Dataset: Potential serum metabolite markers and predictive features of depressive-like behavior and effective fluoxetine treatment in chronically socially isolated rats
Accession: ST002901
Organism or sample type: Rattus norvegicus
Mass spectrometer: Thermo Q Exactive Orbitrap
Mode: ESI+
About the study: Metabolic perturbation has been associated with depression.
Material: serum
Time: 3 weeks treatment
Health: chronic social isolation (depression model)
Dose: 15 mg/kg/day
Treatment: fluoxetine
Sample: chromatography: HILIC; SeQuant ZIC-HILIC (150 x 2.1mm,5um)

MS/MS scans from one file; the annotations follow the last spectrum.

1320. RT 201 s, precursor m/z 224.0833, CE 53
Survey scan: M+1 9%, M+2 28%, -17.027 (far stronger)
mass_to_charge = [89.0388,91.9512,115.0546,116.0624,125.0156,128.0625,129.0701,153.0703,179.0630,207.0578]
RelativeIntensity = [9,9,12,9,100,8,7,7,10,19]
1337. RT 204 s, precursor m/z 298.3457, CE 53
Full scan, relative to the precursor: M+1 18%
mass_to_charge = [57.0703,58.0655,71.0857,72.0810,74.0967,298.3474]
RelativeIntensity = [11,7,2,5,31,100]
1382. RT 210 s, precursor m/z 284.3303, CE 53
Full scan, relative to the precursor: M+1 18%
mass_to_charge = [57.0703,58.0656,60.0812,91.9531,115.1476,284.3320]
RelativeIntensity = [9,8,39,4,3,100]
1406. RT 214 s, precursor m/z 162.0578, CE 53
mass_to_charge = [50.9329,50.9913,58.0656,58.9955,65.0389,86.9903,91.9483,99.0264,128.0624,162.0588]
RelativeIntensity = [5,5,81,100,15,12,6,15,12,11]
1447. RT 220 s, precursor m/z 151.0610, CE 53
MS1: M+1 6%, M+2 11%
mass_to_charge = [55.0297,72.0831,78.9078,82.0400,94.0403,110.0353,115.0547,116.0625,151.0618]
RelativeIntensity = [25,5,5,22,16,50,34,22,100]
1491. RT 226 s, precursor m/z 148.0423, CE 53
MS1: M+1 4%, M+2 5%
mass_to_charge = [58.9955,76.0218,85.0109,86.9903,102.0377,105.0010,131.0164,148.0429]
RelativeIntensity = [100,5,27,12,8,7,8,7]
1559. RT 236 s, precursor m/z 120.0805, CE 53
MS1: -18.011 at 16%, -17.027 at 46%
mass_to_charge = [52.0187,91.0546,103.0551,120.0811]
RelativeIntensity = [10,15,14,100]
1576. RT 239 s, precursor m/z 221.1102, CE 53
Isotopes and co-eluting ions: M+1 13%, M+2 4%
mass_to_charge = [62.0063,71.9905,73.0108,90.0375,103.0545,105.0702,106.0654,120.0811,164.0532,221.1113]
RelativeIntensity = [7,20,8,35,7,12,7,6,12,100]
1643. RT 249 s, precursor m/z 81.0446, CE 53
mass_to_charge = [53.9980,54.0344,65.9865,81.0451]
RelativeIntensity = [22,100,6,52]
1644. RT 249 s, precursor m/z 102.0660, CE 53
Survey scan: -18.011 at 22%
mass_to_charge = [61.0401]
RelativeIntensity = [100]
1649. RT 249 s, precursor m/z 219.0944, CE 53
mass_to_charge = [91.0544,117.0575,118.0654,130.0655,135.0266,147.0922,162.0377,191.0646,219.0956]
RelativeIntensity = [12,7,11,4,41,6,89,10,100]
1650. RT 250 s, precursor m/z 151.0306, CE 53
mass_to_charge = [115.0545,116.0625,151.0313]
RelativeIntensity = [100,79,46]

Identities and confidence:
1320 (224.0833): Ion formula C12H15ClNO+; adduct and structure open.
Peaks: 89.0388: C7H5+ (C5H10ClNO lost); 115.0546: C9H7+ (C3H8ClNO lost); 125.0156: C7H6Cl+ (C5H9NO lost); 129.0701: C10H9+ (C2H6ClNO lost); 179.0630: C11H12Cl+ (CH3NO lost); 207.0578: C12H12ClO+ (NH3 lost)
1337 (298.3457): Ion formula C20H44N+; adduct and structure open.
Peaks: 57.0703: C4H9+; 58.0655: C3H8N+; 71.0857: C5H11+; 72.0810: C4H10N+; 74.0967: C4H12N+; 298.3474: C20H44N+ (precursor)
1382 (284.3303): Ion formula C19H42N+; adduct and structure open. Class: Organonitrogen compounds.
Peaks: 57.0703: C4H9+; 58.0656: C3H8N+; 60.0812: C3H10N+; 115.1476: C8H19+ (C11H23N lost); 284.3320: C19H42N+ (precursor)
1406 (162.0578): Likely formula C6H11NO2S ([M+H]+, ion C6H12NO2S+).
Structure candidates for C6H11NO2S [M+H]+, most likely first: CC1(C)NC(C(=O)O)CS1: 29%; 2-ethyl-1,3-thiazolidine-4-carboxylic acid, CCC1NC(C(=O)O)CS1: 24%; 6-methylthiomorpholine-3-carboxylic acid, CC1CNC(C(=O)O)CS1: 4%; not listed: 43%
Peaks: 58.0656: C3H8N+ (C3H4O2S lost); 58.9955: C2H3S+ (C4H9NO2 lost); 65.0389: C5H5+ (CH7NO2S lost); 86.9903: C3H3OS+ (C3H9NO lost); 99.0264: C5H7S+ (CH5NO2 lost); 162.0588: C6H12NO2S+ (precursor)
1447 (151.0610): Ion formula C6H7N4O+; adduct and structure open.
Peaks: 55.0297: C2H3N2+ (C4H4N2O lost); 82.0400: C3H4N3+ (C3H3NO lost); 94.0403: C4H4N3+ (C2H3NO lost); 110.0353: C4H4N3O+ (C2H3N lost); 151.0618: C6H7N4O+ (precursor)
1491 (148.0423): Ion formula C5H10NO2S+; adduct and structure open. (p = 1.00).
Peaks: 58.9955: C2H3S+ (C3H7NO2 lost); 76.0218: C2H6NS+ (C3H4O2 lost); 85.0109: C4H5S+ (CH5NO2 lost); 86.9903: C3H3OS+ (C2H7NO lost); 102.0377: C4H8NS+ (CH2O2 lost); 105.0010: C3H5O2S+ (C2H5N lost); 131.0164: C5H7O2S+ (NH3 lost); 148.0429: C5H10NO2S+ (precursor)
1559 (120.0805): Ion formula C8H10N+; adduct and structure open. May be an in-source fragment. (p = 0.98).
Peaks: 52.0187: C3H2N+ (C5H8 lost); 91.0546: C7H7+ (CH3N lost); 103.0551: C8H7+ (NH3 lost); 120.0811: C8H10N+ (precursor)
1576 (221.1102): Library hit: Xylazine; C12H16N2S; [M+H]+; Cc1cccc(C)c1NC1=NCCCS1.
Peaks: 62.0063: CH4NS+ (C11H13N lost); 71.9905: C2H2NS+ (C10H15N lost); 73.0108: C3H5S+ (C9H12N2 lost); 90.0375: C3H8NS+ (C9H9N lost); 103.0545: C8H7+ (C4H10N2S lost); 105.0702: C8H9+ (C4H8N2S lost); 106.0654: C7H8N+ (C5H9NS lost); 120.0811: C8H10N+ (C4H7NS lost); 164.0532: C9H10NS+ (C3H7N lost); 221.1113: C12H17N2S+ (precursor)
1643 (81.0446): Likely formula C4H4N2 ([M+H]+, ion C4H5N2+).
Structure candidates for C4H4N2 [M+H]+, most likely first: Pyrimidine, c1cncnc1: 30%; Pyrazine, c1cnccn1: 30%; Pyridazine, c1ccnnc1: 12%; not listed: 28%
Peaks: 54.0344: C3H4N+ (HCN lost); 81.0451: C4H5N2+ (precursor)
1644 (102.0660): Ion formula C3H8N3O+; adduct and structure open. (p = 1.00)
1649 (219.0944): Likely formula C12H14N2S ([M+H]+, ion C12H15N2S+).
Peaks: 91.0544: C7H7+ (C5H8N2S lost); 118.0654: C8H8N+ (C4H7NS lost); 130.0655: C9H8N+ (C3H7NS lost); 135.0266: C8H7S+ (C4H8N2 lost); 147.0922: C9H11N2+ (C3H4S lost); 162.0377: C9H8NS+ (C3H7N lost); 191.0646: C10H11N2S+ (C2H4 lost); 219.0956: C12H15N2S+ (precursor)
1650 (151.0306): Ion formula C9H8Cl+; adduct and structure open. (p = 0.99).
Peaks: 115.0545: C9H7+ (HCl lost); 116.0625: C9H8+•; 151.0313: C9H8Cl+ (precursor)
